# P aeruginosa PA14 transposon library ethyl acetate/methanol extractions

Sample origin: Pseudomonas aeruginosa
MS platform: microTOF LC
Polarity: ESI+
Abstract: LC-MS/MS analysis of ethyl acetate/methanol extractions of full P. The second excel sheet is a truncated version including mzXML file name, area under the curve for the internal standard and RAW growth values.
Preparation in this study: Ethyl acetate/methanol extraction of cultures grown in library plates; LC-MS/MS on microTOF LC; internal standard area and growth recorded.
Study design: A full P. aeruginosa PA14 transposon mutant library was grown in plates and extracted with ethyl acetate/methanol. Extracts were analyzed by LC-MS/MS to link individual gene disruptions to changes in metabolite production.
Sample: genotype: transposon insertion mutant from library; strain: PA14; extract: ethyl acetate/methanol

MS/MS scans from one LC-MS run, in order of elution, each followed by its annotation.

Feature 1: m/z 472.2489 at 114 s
83.062 : 17 [C4H7N2+]
84.046 : 19 [C4H6NO+]
102.058 : 18
118.090 : 10
180.114 : 53 [C9H14N3O+]
181.096 : 87 [C9H13N2O2+]
183.113 : 36 [C9H15N2O2+]
191.082 : 13 [C10H11N2O2+]
199.109 : 24 [C9H15N2O3+]
208.108 : 100 [C10H14N3O2+]
209.094 : 49
210.099 : 11
211.108 : 16 [C10H15N2O3+]
227.105 : 35
229.118 : 51 [C10H17N2O4+]
309.153 : 12
326.171 : 11 [C15H24N3O5+]
337.154 : 12
338.142 : 19
355.161 : 47 [C15H23N4O6+]
454.228 : 62 [C20H32N5O7+]
455.221 : 17
What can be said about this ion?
C20H34N5O8+; most likely C20H33N5O8 as [M+H]+. No structure assigned.
Ranked candidates for C20H33N5O8 [M+H]+: CC(C)C(NC(=O)C(CCC(=O)O)NC(=O)C1CCCN1C(=O)C(N)CCC(N)=O)C(=O)O (in silico) 17%; something else 83%

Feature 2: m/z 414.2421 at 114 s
70.064 : 3
72.089 : 3
86.099 : 18
124.079 : 5
127.086 : 6 [C6H11N2O+]
130.052 : 13
137.083 : 3
143.117 : 14 [C7H15N2O+]
147.078 : 56 [C5H11N2O3+]
148.062 : 5 [C6H6N5+]
170.088 : 3
171.116 : 5 [C13H15+]
183.153 : 4
190.093 : 3
213.126 : 18 [C15H17O+]
227.105 : 13
244.131 : 100
245.132 : 12
251.092 : 3
256.143 : 3
270.142 : 4
277.105 : 4
Best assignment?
C18H32N5O6+; most likely C18H31N5O6 as [M+H]+. No structure assigned.
Ranked candidates for C18H31N5O6 [M+H]+: CCC(C)C(NC(=O)CN)C(=O)N1CCCC1C(=O)NC(CCC(N)=O)C(=O)O (in silico) 11%; CC(C)CC(NC(=O)CN)C(=O)N1CCCC1C(=O)NC(CCC(N)=O)C(=O)O (in silico) 5%; something else 84%

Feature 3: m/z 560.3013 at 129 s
70.064 : 2
140.071 : 5 [C7H10NO2+]
158.082 : 2
159.074 : 2
168.067 : 3
185.094 : 3
186.089 : 2
197.132 : 2
199.109 : 4
203.103 : 37 [C8H15N2O4+]
204.105 : 4
213.079 : 2
217.120 : 100
218.124 : 10
231.098 : 44 [C9H15N2O5+]
232.101 : 4
244.131 : 3
245.114 : 5 [C10H17N2O5+]
246.126 : 2
316.159 : 2
330.206 : 6
344.181 : 3
What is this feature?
C24H42N5O10+; most likely C24H41N5O10 as [M+H]+. No structure assigned.
Ranked candidates for C24H41N5O10 [M+H]+: CCC(C)C(NC(=O)C(CCC(=O)O)NC(=O)C(N)C(C)O)C(=O)N1CCCC1C(=O)NC(C(=O)O)C(C)O (in silico) 12%; CC(C)CC(NC(=O)C(CCC(=O)O)NC(=O)C(N)C(C)O)C(=O)N1CCCC1C(=O)NC(C(=O)O)C(C)O (in silico) 7%; something else 81%

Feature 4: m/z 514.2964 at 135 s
70.067 : 9
72.084 : 11
127.087 : 10 [C6H11N2O+]
155.082 : 39 [C7H11N2O2+]
156.086 : 13
159.080 : 26 [C11H11O+]
169.134 : 20 [C9H17N2O+]
187.071 : 13 [C7H11N2O4+]
197.129 : 22 [C10H17N2O2+]
213.124 : 8 [C10H17N2O3+]
229.151 : 7
243.138 : 26 [C16H19O2+]
254.154 : 13 [C17H20NO+]
256.132 : 13
261.149 : 10 [C16H21O3+]
284.124 : 90 [C12H18N3O5+]
300.151 : 7 [C8H22N5O7+]
302.136 : 14 [C12H20N3O6+]
318.159 : 11 [C8H24N5O8+]
383.197 : 12
415.220 : 100 [C18H31N4O7+]
416.223 : 23
Identity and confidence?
C23H40N5O8+; most likely C23H39N5O8 as [M+H]+. No structure assigned.

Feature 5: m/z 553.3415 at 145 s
70.066 : 13 [C4H8N+]
86.098 : 9
130.049 : 11 [C5H8NO3+]
167.075 : 13
183.152 : 16
184.105 : 11
211.140 : 38 [C6H19N4O4+]
212.105 : 29
227.170 : 9
229.156 : 100 [C11H21N2O3+]
239.145 : 15
244.131 : 51
245.125 : 9 [C9H17N4O4+]
267.132 : 9
284.166 : 8 [C18H22NO2+]
308.167 : 11 [C13H26NO7+]
309.150 : 27 [C9H21N6O6+]
325.184 : 26
326.195 : 12
343.196 : 11
440.247 : 31 [C20H34N5O6+]
553.335 : 16 [precursor]
What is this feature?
C26H45N6O7+; most likely C26H44N6O7 as [M+H]+. No structure assigned.

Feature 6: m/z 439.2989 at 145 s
70.069 : 20
86.096 : 7 [C5H12N+]
98.063 : 12
116.067 : 9
126.053 : 13
155.150 : 6
183.149 : 71 [C10H19N2O+]
184.158 : 10
185.108 : 8 [C12H13N2+]
211.145 : 100 [C11H19N2O2+]
212.148 : 29
213.128 : 19 [C15H17O+]
229.155 : 80 [C11H21N2O3+]
230.163 : 25
231.153 : 7
237.092 : 7 [C16H13O2+]
244.118 : 6 [C11H18NO5+]
255.169 : 11
269.113 : 7 [C12H17N2O5+]
324.232 : 9
326.208 : 91
327.214 : 16
Which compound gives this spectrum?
C22H39N4O5+; most likely C22H38N4O5 as [M+H]+. No structure assigned. Likely class: Polypeptides.
Ranked candidates for C22H38N4O5 [M+H]+: CC(C)CC(N)C(=O)N1CCCC1C(=O)N1CCCC1C(=O)NC(CC(C)C)C(=O)O 9%; CCC(C)C(N)C(=O)N1CCCC1C(=O)N1CCCC1C(=O)NC(CC(C)C)C(=O)O (in silico) 7%; CCC(C)C(NC(=O)C1CCCN1C(=O)C1CCCN1C(=O)C(N)CC(C)C)C(=O)O (in silico) 4%; CCC(C)C(N)C(=O)N1CCCC1C(=O)N1CCCC1C(=O)NC(C(=O)O)C(C)CC (in silico) 4%; something else 76%

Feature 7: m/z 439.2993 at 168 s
70.070 : 25
86.099 : 17
98.061 : 21 [C5H8NO+]
116.073 : 12
125.060 : 6 [C7H9O2+]
126.057 : 13
167.116 : 13 [C9H15N2O+]
183.149 : 69 [C10H19N2O+]
184.152 : 30
211.144 : 92 [C11H19N2O2+]
212.148 : 14
213.122 : 10
224.084 : 8 [C13H10N3O+]
229.156 : 100
230.155 : 20 [C15H20NO+]
255.172 : 7 [C13H23N2O3+]
271.058 : 7
272.129 : 7
307.022 : 8
326.207 : 98 [C16H28N3O4+]
327.204 : 17
353.772 : 7
What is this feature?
C22H39N4O5+; most likely C22H38N4O5 as [M+H]+. No structure assigned. Likely class: Polypeptides.
Ranked candidates for C22H38N4O5 [M+H]+: CC(C)CC(N)C(=O)N1CCCC1C(=O)N1CCCC1C(=O)NC(CC(C)C)C(=O)O 9%; CCC(C)C(N)C(=O)N1CCCC1C(=O)N1CCCC1C(=O)NC(CC(C)C)C(=O)O (in silico) 7%; CCC(C)C(NC(=O)C1CCCN1C(=O)C1CCCN1C(=O)C(N)CC(C)C)C(=O)O (in silico) 4%; CCC(C)C(N)C(=O)N1CCCC1C(=O)N1CCCC1C(=O)NC(C(=O)O)C(C)CC (in silico) 4%; something else 76%

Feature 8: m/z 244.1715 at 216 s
101.955 : 5
109.104 : 7
131.076 : 5
146.061 : 8 [C9H8NO+]
149.104 : 5
158.061 : 9 [C10H8NO+]
159.069 : 45
160.070 : 10
162.060 : 6
167.072 : 5
168.079 : 6
172.076 : 25 [C11H10NO+]
173.084 : 11
175.058 : 5
184.085 : 4
185.082 : 17
186.069 : 5
199.099 : 4
213.069 : 5
226.150 : 5
242.157 : 6
244.171 : 100 [precursor]
Best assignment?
Composition C16H22NO+; not identified further.
Ranked candidates for C16H21NO [M+H]+: HHQ, CCCCCCCc1cc(=O)c2ccccc2[nH]1 6%; 2-(5-methylhexyl)-1H-quinolin-4-one, CC(C)CCCCc1cc(=O)c2ccccc2[nH]1 4%; something else 90%

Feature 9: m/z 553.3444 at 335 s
169.046 : 10 [C6H10NaO4+]
180.994 : 5 [C2H6NaO8+]
185.008 : 4 [C7H5O6+]
185.116 : 4
186.089 : 4
187.060 : 8
209.108 : 4
211.130 : 80 [C10H20NaO3+]
212.137 : 5
263.110 : 4
265.130 : 4 [C11H21O7+]
313.096 : 4
357.189 : 100
358.185 : 7
359.185 : 6
385.215 : 11 [C18H34NaO7+]
407.278 : 73 [C22H40NaO5+]
408.275 : 18
409.294 : 14
410.293 : 5
423.242 : 4
437.243 : 5
What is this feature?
C28H50NaO9+; most likely C28H50O9 as [M+Na]+. No structure assigned.
Ranked candidates for C28H50O9 [M+Na]+: CCCCCCC=CCC(CC(=O)OC(CCCCCCC)CC(=O)O)OC1OC(C)C(O)C(O)C1O 12%; CCCCCCCC=CC(CC(=O)O)OC(=O)CC(CCCCCCC)OC1OC(C)C(O)C(O)C1O (in silico) 11%; something else 77%
